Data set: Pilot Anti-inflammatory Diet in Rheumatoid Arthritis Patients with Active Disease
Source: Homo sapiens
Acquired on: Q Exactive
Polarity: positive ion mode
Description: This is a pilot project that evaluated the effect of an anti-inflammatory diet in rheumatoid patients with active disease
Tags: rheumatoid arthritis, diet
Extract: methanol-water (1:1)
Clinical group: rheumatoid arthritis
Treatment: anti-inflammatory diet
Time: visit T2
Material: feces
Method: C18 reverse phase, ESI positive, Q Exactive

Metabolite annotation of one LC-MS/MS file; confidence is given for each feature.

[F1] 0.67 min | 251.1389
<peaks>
mz[69.0705]=5 C5H9+ (C8H10N2O3 lost)
mz[72.0815]=3 C4H10N+ (C9H9NO3 lost)
mz[76.0399]=3 C2H6NO2+ (C11H13NO lost)
mz[80.0501]=37 C5H6N+ (C8H13NO3 lost)
mz[88.0401]=3 C3H6NO2+ (C10H13NO lost)
mz[90.0555]=4 C3H8NO2+ (C10H11NO lost)
mz[163.0394]=8 C9H7O3+ (C4H12N2 lost)
mz[205.1344]=3 C12H17N2O+ (CH2O2 lost)
mz[233.0941]=3
mz[251.1395]=100 C13H19N2O3+ (precursor)
</peaks>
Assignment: Ion formula C13H19N2O3+; adduct and structure open.
Structure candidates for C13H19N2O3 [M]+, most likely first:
O=C(O)CNC(=O)CCCCC[n+]1ccccc1 (in silico), p=0.17
other, p=0.83

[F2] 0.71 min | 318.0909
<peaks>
mz[86.0971]=9
mz[134.0603]=10 C8H8NO+ (C7H8N2O2S lost)
mz[141.0661]=9 C6H9N2O2+ (C9H7NOS lost)
mz[159.0765]=10 C6H11N2O3+ (C9H5NS lost)
mz[166.0197]=18 C7H6N2OS+•
mz[166.0324]=11 C8H8NOS+ (C7H8N2O2 lost)
mz[167.0276]=23 C7H7N2OS+ (C8H9NO2 lost)
mz[173.1293]=14
mz[300.0802]=100 C15H14N3O2S+ (H2O lost)
mz[318.0926]=36 C15H16N3O3S+ (precursor)
</peaks>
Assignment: C15H16N3O3S+; most likely C15H15N3O3S as [M+H]+. No structure assigned.
Structure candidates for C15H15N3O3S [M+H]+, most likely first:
Cc1c(CSc2nc3ccc(O)cc3[nH]2)[nH]cc(CO)c1=O (in silico), p=0.10
other, p=0.90

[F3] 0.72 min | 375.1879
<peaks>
mz[84.0451]=47 C4H6NO+
mz[86.0970]=82 C5H12N+
mz[102.0555]=100 C4H8NO2+
mz[132.1023]=56 C6H14NO2+
mz[181.0606]=42 C8H9N2O3+ (C7H18N2O4 lost)
mz[216.0981]=99 C8H14N3O4+ (C7H13NO3 lost)
mz[216.1212]=40
mz[226.0824]=76 C9H12N3O4+ (C6H15NO3 lost)
mz[244.0932]=55 C9H14N3O5+ (C6H13NO2 lost)
mz[375.1881]=99 C15H27N4O7+ (precursor)
</peaks>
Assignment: C15H27N4O7+; most likely C15H26N4O7 as [M+H]+. No structure assigned.

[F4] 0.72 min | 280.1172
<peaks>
mz[55.0552]=8 C4H7+
mz[84.0815]=8 C5H10N+ (C9H8O5 lost)
mz[101.0604]=18 C5H9O2+ (C9H9NO3 lost)
mz[120.0813]=11 C8H10N+ (C6H8O5 lost)
mz[148.1127]=8 C10H14N+ (C4H4O5 lost)
mz[180.0660]=28 C9H10NO3+ (C5H8O2 lost)
mz[180.1025]=12 C10H14NO2+ (C4H4O3 lost)
mz[234.1126]=10 C13H16NO3+ (CH2O2 lost)
mz[262.1075]=10 C14H16NO4+ (H2O lost)
mz[280.1185]=100 C14H18NO5+ (precursor)
</peaks>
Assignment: Ion formula probably C14H18NO5+. This ion alone may not settle the call.

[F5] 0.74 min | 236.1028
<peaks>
mz[87.0446]=3
mz[150.0663]=8 C7H8N3O+ (C4H6O2 lost)
mz[190.0984]=3
mz[200.0818]=3
mz[218.0928]=80 C11H12N3O2+ (H2O lost)
mz[236.1030]=100 C11H14N3O3+ (precursor)
</peaks>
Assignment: C11H14N3O3+; most likely C11H13N3O3 as [M+H]+. No structure assigned.

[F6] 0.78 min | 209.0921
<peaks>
mz[71.0861]=7
mz[87.0444]=11 C4H7O2+ (C6H6N2O lost)
mz[96.0449]=77 C5H6NO+ (C5H7NO2 lost)
mz[123.0557]=31 C6H7N2O+ (C4H6O2 lost)
mz[125.0597]=11 C7H9O2+ (C3H4N2O lost)
mz[149.0597]=7 C9H9O2+ (CH4N2O lost)
mz[163.0581]=16
mz[163.0746]=9
mz[191.1176]=8
mz[209.0934]=100 C10H13N2O3+ (precursor)
</peaks>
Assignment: Ion formula C10H13N2O3+; adduct and structure open.
Structure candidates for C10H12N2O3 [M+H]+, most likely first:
Allobarbital, C=CCC1(CC=C)C(=O)NC(=O)NC1=O, p=0.48
CC1=CC(N2C(=O)C(C)=CC2O)NC1=O, p=0.04
other, p=0.48

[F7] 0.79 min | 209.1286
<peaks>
mz[71.0861]=5 C5H11+ (C6H6N2O2 lost)
mz[72.0814]=5 C4H10N+ (C7H7NO2 lost)
mz[87.0446]=12 C4H7O2+ (C7H10N2 lost)
mz[96.0449]=83 C5H6NO+ (C6H11NO lost)
mz[114.0911]=6 C6H12NO+ (C5H5NO lost)
mz[123.0556]=21 C6H7N2O+ (C5H10O lost)
mz[125.0598]=8 C7H9O2+ (C4H8N2 lost)
mz[163.0579]=11
mz[163.0748]=7 C10H11O2+ (CH6N2 lost)
mz[209.1282]=100 C11H17N2O2+ (precursor)
</peaks>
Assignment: Ion formula C11H17N2O2+; adduct and structure open. May be an in-source fragment.

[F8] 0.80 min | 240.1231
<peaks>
mz[71.0500]=26 C4H7O+ (C8H11NO3 lost)
mz[99.0450]=22 C5H7O2+ (C7H11NO2 lost)
mz[110.0608]=15 C6H8NO+ (C6H10O3 lost)
mz[124.0394]=35 C6H6NO2+ (C6H12O2 lost)
mz[134.0971]=19 C9H12N+ (C3H6O4 lost)
mz[194.0807]=33 C10H12NO3+ (C2H6O lost)
mz[196.0974]=24 C10H14NO3+ (C2H4O lost)
mz[222.0761]=28
mz[222.1133]=20 C12H16NO3+ (H2O lost)
mz[240.1231]=100 C12H18NO4+ (precursor)
</peaks>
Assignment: Ion formula C12H18NO4+; adduct and structure open.

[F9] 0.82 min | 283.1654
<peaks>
mz[55.0550]=4 C4H7+
mz[73.9421]=1
mz[81.0339]=1 C5H5O+
mz[83.0610]=14 C4H7N2+
mz[101.0603]=6 C5H9O2+ (C9H14N2O2 lost)
mz[120.0811]=1 C8H10N+ (C6H13NO4 lost)
mz[140.0709]=3 C7H10NO2+ (C7H13NO2 lost)
mz[183.1130]=20 C9H15N2O2+ (C5H8O2 lost)
mz[237.1232]=1 C12H17N2O3+ (C2H6O lost)
mz[283.1653]=100 C14H23N2O4+ (precursor)
</peaks>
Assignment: Ion formula probably C14H23N2O4+.
Structure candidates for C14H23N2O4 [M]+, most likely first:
Cc1n(CCCCC(=O)O)cc[n+]1CCCCC(=O)O (in silico), p=0.16
other, p=0.84

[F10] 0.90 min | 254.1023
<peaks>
mz[55.0552]=15 C4H7+ (C8H9NO5 lost)
mz[59.0500]=8 C3H7O+ (C9H9NO4 lost)
mz[101.0603]=25 C5H9O2+ (C7H7NO3 lost)
mz[112.0398]=12 C5H6NO2+ (C7H10O3 lost)
mz[140.0344]=93 C6H6NO3+ (C6H10O2 lost)
mz[154.0498]=100 C7H8NO3+ (C5H8O2 lost)
mz[195.0645]=26
mz[208.0981]=13 C11H14NO3+ (CH2O2 lost)
mz[236.0933]=14 C12H14NO4+ (H2O lost)
mz[254.1000]=43 C12H16NO5+ (precursor)
</peaks>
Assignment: Ion formula C12H16NO5+; adduct and structure open.

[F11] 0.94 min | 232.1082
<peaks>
mz[70.9303]=5
mz[72.0816]=27 C4H10N+ (C8H4N2O2 lost)
mz[73.0848]=14
mz[81.0342]=7 C5H5O+ (C7H9N3O lost)
mz[86.0968]=13
mz[87.1003]=9
mz[146.0718]=11 C8H8N3+ (C4H6O2 lost)
mz[151.0628]=8
mz[214.0977]=100 C12H12N3O+ (H2O lost)
mz[232.1082]=99 C12H14N3O2+ (precursor)
</peaks>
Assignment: C12H14N3O2+; most likely C12H13N3O2 as [M+H]+. No structure assigned.

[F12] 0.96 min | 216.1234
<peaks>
mz[74.0607]=6 C3H8NO+ (C7H10O3 lost)
mz[96.0448]=4 C5H6NO+ (C5H12O3 lost)
mz[101.0601]=6 C5H9O2+ (C5H9NO2 lost)
mz[113.0600]=6 C6H9O2+ (C4H9NO2 lost)
mz[121.0651]=31 C8H9O+ (C2H9NO3 lost)
mz[156.1021]=100 C8H14NO2+ (C2H4O2 lost)
mz[170.0273]=4
mz[174.1127]=44 C8H16NO3+ (C2H2O lost)
mz[198.1136]=7 C10H16NO3+ (H2O lost)
mz[216.1226]=13 C10H18NO4+ (precursor)
</peaks>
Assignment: C10H18NO4+; most likely C10H17NO4 as [M+H]+. No structure assigned.

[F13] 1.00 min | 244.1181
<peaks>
mz[84.0813]=17 C5H10N+ (C6H8O5 lost)
mz[86.0971]=14 C5H12N+ (C6H6O5 lost)
mz[101.0604]=39 C5H9O2+ (C6H9NO3 lost)
mz[108.0446]=16 C6H6NO+ (C5H12O4 lost)
mz[123.0449]=14 C7H7O2+ (C4H11NO3 lost)
mz[166.0856]=16
mz[184.0972]=36 C9H14NO3+ (C2H4O2 lost)
mz[198.1125]=61 C10H16NO3+ (CH2O2 lost)
mz[226.1071]=70 C11H16NO4+ (H2O lost)
mz[244.1186]=100 C11H18NO5+ (precursor)
</peaks>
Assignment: Ion formula C11H18NO5+; adduct and structure open.

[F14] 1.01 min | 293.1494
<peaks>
mz[70.0658]=16 C4H8N+
mz[83.0498]=5 C5H7O+
mz[84.0812]=5 C5H10N+
mz[86.0968]=6 C5H12N+
mz[96.0450]=23 C5H6NO+ (C10H15NO3 lost)
mz[114.0553]=29 C5H8NO2+ (C10H13NO2 lost)
mz[116.0708]=18 C5H10NO2+ (C10H11NO2 lost)
mz[167.0823]=21 C8H11N2O2+ (C7H10O2 lost)
mz[248.0921]=12 C13H14NO4+ (C2H7N lost)
mz[293.1499]=100 C15H21N2O4+ (precursor)
</peaks>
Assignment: Ion formula C15H21N2O4+; adduct and structure open.
Structure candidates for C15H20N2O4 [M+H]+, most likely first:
O=C(O)C1CCCN1C(=O)CCCCn1ccccc1=O, p=0.18
other, p=0.82

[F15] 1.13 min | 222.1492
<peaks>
mz[83.0497]=5 C5H7O+ (C8H13NO lost)
mz[101.0602]=9 C5H9O2+ (C8H11N lost)
mz[119.0503]=6 C8H7O+ (C5H13NO lost)
mz[122.0967]=34 C8H12N+ (C5H8O2 lost)
mz[142.1412]=4
mz[148.0767]=4 C9H10NO+ (C4H10O lost)
mz[176.0714]=14
mz[176.1068]=8 C11H14NO+ (C2H6O lost)
mz[204.1024]=5
mz[222.1490]=100 C13H20NO2+ (precursor)
</peaks>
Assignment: Ion formula C13H20NO2+; adduct and structure open.

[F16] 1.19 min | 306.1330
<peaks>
mz[55.0550]=10 C4H7+
mz[70.0658]=7 C4H8N+
mz[85.9603]=6
mz[101.0602]=18 C5H9O2+
mz[188.0705]=28 C11H10NO2+ (C5H10O3 lost)
mz[188.1411]=8
mz[206.0811]=15 C11H12NO3+ (C5H8O2 lost)
mz[276.9524]=6
mz[288.1235]=11 C16H18NO4+ (H2O lost)
mz[306.1340]=100 C16H20NO5+ (precursor)
</peaks>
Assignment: Ion formula probably C16H20NO5+.

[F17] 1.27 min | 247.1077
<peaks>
mz[144.0813]=13 C10H10N+ (C3H5NO3 lost)
mz[146.0601]=12 C9H8NO+ (C4H7NO2 lost)
mz[156.0808]=100 C11H10N+ (C2H5NO3 lost)
mz[170.0605]=14 C11H8NO+ (C2H7NO2 lost)
mz[174.0916]=21 C11H12NO+ (C2H3NO2 lost)
mz[184.0760]=12 C12H10NO+ (CH5NO2 lost)
mz[188.0707]=43 C11H10NO2+ (C2H5NO lost)
mz[229.0969]=14 C13H13N2O2+ (H2O lost)
mz[230.0814]=21 C13H12NO3+ (NH3 lost)
mz[247.1079]=33 C13H15N2O3+ (precursor)
</peaks>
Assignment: C13H15N2O3+; most likely C13H14N2O3 as [M+H]+. No structure assigned.
Structure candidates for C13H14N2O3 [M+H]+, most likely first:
O=C(O)C1Cc2c([nH]c3ccccc23)C(CO)N1, p=0.43
2-amino-5-(1H-indol-3-yl)-4-oxopentanoic acid, NC(CC(=O)Cc1c[nH]c2ccccc12)C(=O)O, p=0.04
other, p=0.53

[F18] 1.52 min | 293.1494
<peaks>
mz[70.0658]=20 C4H8N+
mz[83.0496]=6 C5H7O+
mz[96.0450]=18 C5H6NO+ (C10H15NO3 lost)
mz[114.0554]=34 C5H8NO2+ (C10H13NO2 lost)
mz[116.0711]=18 C5H10NO2+ (C10H11NO2 lost)
mz[152.1071]=7 C9H14NO+ (C6H7NO3 lost)
mz[167.0818]=25 C8H11N2O2+ (C7H10O2 lost)
mz[190.0485]=5
mz[248.0919]=9 C13H14NO4+ (C2H7N lost)
mz[293.1499]=100 C15H21N2O4+ (precursor)
</peaks>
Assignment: Ion formula C15H21N2O4+; adduct and structure open.
Structure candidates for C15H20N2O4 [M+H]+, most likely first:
O=C(O)C1CCCN1C(=O)CCCCn1ccccc1=O, p=0.17
other, p=0.83

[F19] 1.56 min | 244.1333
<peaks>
mz[53.0573]=3
mz[71.9410]=4
mz[84.0816]=8 C5H10N+ (C10H8O2 lost)
mz[131.0489]=8 C9H7O+ (C6H11NO lost)
mz[149.0603]=8 C9H9O2+ (C6H9N lost)
mz[149.1068]=9
mz[214.0867]=6 C13H12NO2+ (C2H6 lost)
mz[229.1097]=25 C14H15NO2+•
mz[244.1334]=100 C15H18NO2+ (precursor)
</peaks>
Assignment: Ion formula C15H18NO2+; adduct and structure open.
Structure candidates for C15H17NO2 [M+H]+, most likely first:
4-methoxy-N-(4-methoxyphenyl)-N-methylaniline, COc1ccc(N(C)c2ccc(OC)cc2)cc1, p=0.17
other, p=0.83

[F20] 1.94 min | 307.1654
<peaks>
mz[70.0658]=17 C4H8N+
mz[86.0970]=7 C5H12N+
mz[96.0450]=11 C5H6NO+
mz[114.0556]=10 C5H8NO2+ (C11H15NO2 lost)
mz[116.0709]=25 C5H10NO2+ (C11H13NO2 lost)
mz[120.0816]=7 C8H10N+ (C8H13NO4 lost)
mz[228.2064]=7
mz[261.1614]=8 C15H21N2O2+ (CH2O2 lost)
mz[266.7013]=6
mz[307.1651]=100 C16H23N2O4+ (precursor)
</peaks>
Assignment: C16H23N2O4+; most likely C16H22N2O4 as [M+H]+. No structure assigned.

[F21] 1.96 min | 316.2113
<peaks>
mz[62.0609]=5 C2H8NO+
mz[81.0706]=6 C6H9+
mz[84.0813]=9 C5H10N+
mz[86.0970]=20 C5H12N+
mz[102.0918]=100 C5H12NO+
mz[120.0809]=7 C8H10N+ (C8H20O5 lost)
mz[123.1170]=26 C9H15+ (C7H15NO5 lost)
mz[128.1075]=5 C7H14NO+ (C9H16O4 lost)
mz[199.1804]=5
mz[316.2118]=57 C16H30NO5+ (precursor)
</peaks>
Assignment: C16H30NO5+; most likely C16H29NO5 as [M+H]+. No structure assigned.
Structure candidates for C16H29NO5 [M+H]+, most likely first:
COC(=O)CCC(=O)OCCN1C(C)(C)CC(O)CC1(C)C, p=0.10
CC1(C)CC(OC(=O)CCCC(=O)O)CC(C)(C)N1CCO (in silico), p=0.04
COC(=O)CCC(=O)OC1CC(C)(C)N(CCO)C(C)(C)C1 (in silico), p=0.04
other, p=0.82

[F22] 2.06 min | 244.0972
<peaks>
mz[70.0657]=3 C4H8N+ (C10H6O3 lost)
mz[79.0549]=3 C6H7+ (C8H7NO3 lost)
mz[84.0816]=2
mz[96.0449]=52 C5H6NO+ (C9H8O2 lost)
mz[103.0547]=36 C8H7+ (C6H7NO3 lost)
mz[105.0707]=2 C8H9+ (C6H5NO3 lost)
mz[107.0495]=21 C7H7O+ (C7H7NO2 lost)
mz[131.0493]=49 C9H7O+ (C5H7NO2 lost)
mz[149.0592]=7 C9H9O2+ (C5H5NO lost)
mz[244.0972]=100 C14H14NO3+ (precursor)
</peaks>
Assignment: Ion formula C14H14NO3+; adduct and structure open.
Structure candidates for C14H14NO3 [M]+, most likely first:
2-(3-hydroxypyridin-1-ium-1-yl)-3-phenylpropanoate, O=C(O)C(Cc1ccccc1)[n+]1cccc(O)c1, p=0.30
other, p=0.70

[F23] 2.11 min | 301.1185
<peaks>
mz[86.0970]=10
mz[108.0446]=9 C6H6NO+ (C10H11NO3 lost)
mz[200.0708]=34 C12H10NO2+ (C4H7NO2 lost)
mz[217.0972]=43 C12H13N2O2+ (C4H4O2 lost)
mz[241.0968]=19 C14H13N2O2+ (C2H4O2 lost)
mz[242.0812]=10 C14H12NO3+ (C2H5NO lost)
mz[255.0652]=28 C15H11O4+ (CH6N2 lost)
mz[259.1077]=100 C14H15N2O3+ (C2H2O lost)
mz[283.1076]=38 C16H15N2O3+ (H2O lost)
mz[301.1188]=83 C16H17N2O4+ (precursor)
</peaks>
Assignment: Ion formula C16H17N2O4+; adduct and structure open.

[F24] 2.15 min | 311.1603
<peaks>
mz[55.0551]=4 C4H7+
mz[83.0499]=2 C5H7O+
mz[101.0602]=6 C5H9O2+
mz[111.0556]=1 C5H7N2O+
mz[112.0398]=1 C5H6NO2+ (C10H17NO3 lost)
mz[193.0973]=10 C10H13N2O2+ (C5H10O3 lost)
mz[211.1078]=14 C10H15N2O3+ (C5H8O2 lost)
mz[211.1446]=2 C11H19N2O2+ (C4H4O3 lost)
mz[293.1498]=5 C15H21N2O4+ (H2O lost)
mz[311.1607]=100 C15H23N2O5+ (precursor)
</peaks>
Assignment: Ion formula probably C15H23N2O5+.
Structure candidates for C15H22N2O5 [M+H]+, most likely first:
5-[[3-(4-carboxybutoxy)-2-pyridinyl]amino]pentanoic acid, O=C(O)CCCCNc1ncccc1OCCCCC(=O)O, p=0.31
O=C(O)CCCCN(CCCCC(=O)O)c1ncccc1O (in silico), p=0.03
other, p=0.66

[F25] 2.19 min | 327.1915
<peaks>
mz[70.0658]=6 C4H8N+
mz[89.0603]=100 C4H9O2+
mz[101.0603]=8 C5H9O2+
mz[133.0861]=52 C6H13O3+ (C10H14N2O2 lost)
mz[164.1076]=10 C10H14NO+ (C6H13NO4 lost)
mz[177.1129]=9 C8H17O4+ (C8H10N2O lost)
mz[192.1017]=11 C11H14NO2+ (C5H13NO3 lost)
mz[210.1127]=51 C11H16NO3+ (C5H11NO2 lost)
mz[309.1832]=13
mz[327.1935]=97 C16H27N2O5+ (precursor)
</peaks>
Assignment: C16H27N2O5+; most likely C16H26N2O5 as [M+H]+. No structure assigned.

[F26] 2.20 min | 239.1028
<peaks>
mz[165.0548]=27 C9H9O3+ (C2H6N2O lost)
mz[175.1234]=21
mz[193.0500]=28 C10H9O4+ (CH6N2 lost)
mz[193.0992]=13
mz[197.0462]=23
mz[197.0930]=28 C9H13N2O3+ (C2H2O lost)
mz[221.1285]=22
mz[222.0763]=100 C11H12NO4+ (NH3 lost)
mz[225.0873]=92 C10H13N2O4+ (CH2 lost)
mz[239.1026]=19 C11H15N2O4+ (precursor)
</peaks>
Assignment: C11H15N2O4+; most likely C11H14N2O4 as [M+H]+. No structure assigned.
Structure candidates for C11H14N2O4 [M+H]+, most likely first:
CC(C)C(NC(=O)c1ccc[nH]c1=O)C(=O)O, p=0.24
other, p=0.76

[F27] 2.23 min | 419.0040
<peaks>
mz[70.0659]=2
mz[81.0343]=1 C5H5O+
mz[85.0289]=3 C4H5O2+
mz[86.0971]=2
mz[127.0395]=1 C6H7O3+
mz[203.0087]=2 C6H9ClNaO4+
mz[220.9740]=1 C6H8Cl2NaO3+ (C6H11ClO5 lost)
mz[221.0188]=42 C6H11ClNaO5+ (C6H8Cl2O3 lost)
mz[238.9849]=45 C6H10Cl2NaO4+ (C6H9ClO4 lost)
mz[419.0039]=100 C12H19Cl3NaO8+ (precursor)
</peaks>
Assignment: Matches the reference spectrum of Sucralose. Formula C12H19Cl3O8, ion [M+Na]+, structure C(Cl)C1OC(CCl)(OC2OC(CO)C(Cl)C(O)C2O)C(O)C1O. A positional isomer or stereoisomer could give the same spectrum.

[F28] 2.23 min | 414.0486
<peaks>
mz[57.0343]=8
mz[85.0290]=73 C4H5O2+
mz[121.0053]=19 C4H6ClO2+
mz[162.0314]=7 C6H9ClNO2+
mz[163.0155]=18 C6H8ClO3+
mz[180.9818]=24 C6H7Cl2O2+
mz[181.0261]=7
mz[198.9925]=100 C6H9Cl2O3+
mz[216.0192]=13
mz[216.0639]=10
</peaks>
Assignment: C12H19Cl3O8, [M+NH4]+: Sucralose or an isomer (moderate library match). OCC1OC(OC2(CCl)OC(CCl)C(O)C2O)C(O)C(O)C1Cl

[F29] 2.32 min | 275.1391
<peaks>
mz[84.0814]=48 C5H10N+ (C10H9NO3 lost)
mz[101.0602]=13 C5H9O2+ (C10H10N2O lost)
mz[108.0447]=7 C6H6NO+ (C9H13NO2 lost)
mz[112.0761]=99 C6H10NO+ (C9H9NO2 lost)
mz[130.0653]=10 C9H8N+ (C6H11NO3 lost)
mz[130.0865]=63 C6H12NO2+ (C9H7NO lost)
mz[140.0708]=100 C7H10NO2+ (C8H9NO lost)
mz[158.0070]=18
mz[257.1286]=45 C15H17N2O2+ (H2O lost)
mz[275.1401]=36 C15H19N2O3+ (precursor)
</peaks>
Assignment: Ion formula C15H19N2O3+; adduct and structure open.

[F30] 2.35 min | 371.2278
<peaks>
mz[87.0447]=4
mz[89.0603]=100 C4H9O2+
mz[133.0861]=50 C6H13O3+
mz[177.1123]=10 C8H17O4+ (C8H18O5 lost)
mz[371.2302]=3 C16H35O9+ (precursor)
</peaks>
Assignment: Ion formula C16H35O9+; adduct and structure open.

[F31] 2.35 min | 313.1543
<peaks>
mz[120.0809]=5 C8H10N+ (C10H11NO3 lost)
mz[121.0890]=8 C8H11N+•
mz[123.0442]=2 C7H7O2+ (C11H14N2O lost)
mz[148.0754]=3 C9H10NO+ (C9H11NO2 lost)
mz[154.1226]=4 C9H16NO+ (C9H5NO2 lost)
mz[165.1026]=2 C9H13N2O+ (C9H8O2 lost)
mz[166.0865]=23 C9H12NO2+ (C9H9NO lost)
mz[267.1494]=14 C17H19N2O+ (CH2O2 lost)
mz[269.1647]=3 C17H21N2O+ (CO2 lost)
mz[313.1544]=100 C18H21N2O3+ (precursor)
</peaks>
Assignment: C18H21N2O3+; most likely C18H20N2O3 as [M+H]+. No structure assigned.
Structure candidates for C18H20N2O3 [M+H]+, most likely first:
Phe-Phe, NC(Cc1ccccc1)C(=O)NC(Cc1ccccc1)C(=O)O, p=0.24
other, p=0.76

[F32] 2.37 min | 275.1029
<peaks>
mz[84.0814]=12 C5H10N+ (C9H5NO4 lost)
mz[112.0760]=24 C6H10NO+ (C8H5NO3 lost)
mz[130.0864]=18
mz[140.0706]=24 C7H10NO2+ (C7H5NO2 lost)
mz[215.0818]=36 C12H11N2O2+ (C2H4O2 lost)
mz[216.0894]=19 C12H12N2O2+•
mz[229.0988]=14
mz[257.0924]=36 C14H13N2O3+ (H2O lost)
mz[257.1282]=10
mz[275.1026]=100 C14H15N2O4+ (precursor)
</peaks>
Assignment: C14H15N2O4+; most likely C14H14N2O4 as [M+H]+. No structure assigned.

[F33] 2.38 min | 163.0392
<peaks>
mz[65.0394]=1
mz[67.0550]=2
mz[79.0549]=51 C6H7+ (C3O3 lost)
mz[89.0392]=7 C7H5+ (C2H2O3 lost)
mz[95.0498]=3
mz[107.0496]=28 C7H7O+ (C2O2 lost)
mz[116.0604]=1
mz[135.0443]=13 C8H7O2+ (CO lost)
mz[139.9820]=2
mz[163.0389]=100 C9H7O3+ (precursor)
</peaks>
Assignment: Ion formula C9H7O3+; adduct and structure open.

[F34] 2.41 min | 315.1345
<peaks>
mz[70.0658]=8 C4H8N+
mz[84.0815]=13 C5H10N+
mz[86.0971]=12 C5H12N+
mz[96.0450]=37 C5H6NO+
mz[120.0811]=13 C8H10N+ (C9H9NO4 lost)
mz[123.0441]=12 C7H7O2+ (C10H12N2O2 lost)
mz[146.0966]=14 C10H12N+ (C7H7NO4 lost)
mz[192.1021]=9 C11H14NO2+ (C6H5NO2 lost)
mz[297.1199]=7
mz[315.1347]=100 C17H19N2O4+ (precursor)
</peaks>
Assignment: Ion formula C17H19N2O4+; adduct and structure open.
Structure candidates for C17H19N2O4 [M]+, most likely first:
CC(C(=O)NC(Cc1ccccc1)C(=O)O)[n+]1cccc(O)c1 (in silico), p=0.20
other, p=0.80

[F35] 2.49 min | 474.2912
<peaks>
mz[70.0661]=16
mz[86.0970]=22
mz[87.0446]=28 C4H7O2+
mz[89.0603]=65 C4H9O2+
mz[103.0395]=100 C4H7O3+
mz[131.0706]=19 C6H11O3+
mz[133.0862]=59 C6H13O3+
mz[177.1124]=19 C8H17O4+
mz[429.2350]=21 C18H37O11+ (C2H7N lost)
mz[474.2916]=15 C20H44NO11+ (precursor)
</peaks>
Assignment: Ion formula C20H44NO11+; adduct and structure open.

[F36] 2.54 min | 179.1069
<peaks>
mz[91.0548]=18 C7H7+ (C4H8O2 lost)
mz[105.0703]=6 C8H9+ (C3H6O2 lost)
mz[117.0703]=5 C9H9+ (C2H6O2 lost)
mz[119.0858]=100 C9H11+ (C2H4O2 lost)
mz[133.1013]=30 C10H13+ (CH2O2 lost)
mz[137.0962]=13 C9H13O+ (C2H2O lost)
mz[161.0962]=15 C11H13O+ (H2O lost)
mz[179.1067]=24 C11H15O2+ (precursor)
</peaks>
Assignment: Ion formula C11H15O2+; adduct and structure open.

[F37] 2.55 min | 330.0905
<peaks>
mz[86.0971]=2
mz[108.0449]=17 C6H6NO+
mz[149.0713]=2 C8H9N2O+ (C8H7NO2S lost)
mz[164.0584]=4 C8H8N2O2+•
mz[179.0275]=16 C8H7N2OS+ (C8H9NO2 lost)
mz[180.0351]=6 C8H8N2OS+•
mz[181.0431]=34 C8H9N2OS+ (C8H7NO2 lost)
mz[298.1766]=2
mz[312.0816]=7 C16H14N3O2S+ (H2O lost)
mz[330.0912]=100 C16H16N3O3S+ (precursor)
</peaks>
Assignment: C16H16N3O3S+; most likely C16H15N3O3S as [M+H]+. No structure assigned.

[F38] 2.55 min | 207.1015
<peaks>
mz[91.0549]=29 C7H7+ (C5H8O3 lost)
mz[105.0703]=28 C8H9+ (C4H6O3 lost)
mz[119.0859]=77 C9H11+ (C3H4O3 lost)
mz[133.1014]=47 C10H13+ (C2H2O3 lost)
mz[147.0804]=27 C10H11O+ (C2H4O2 lost)
mz[161.0962]=100 C11H13O+ (CH2O2 lost)
mz[163.1116]=23 C11H15O+ (CO2 lost)
mz[179.1065]=26 C11H15O2+ (CO lost)
mz[189.0906]=31 C12H13O2+ (H2O lost)
mz[207.1017]=47 C12H15O3+ (precursor)
</peaks>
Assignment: Ion formula C12H15O3+; adduct and structure open.
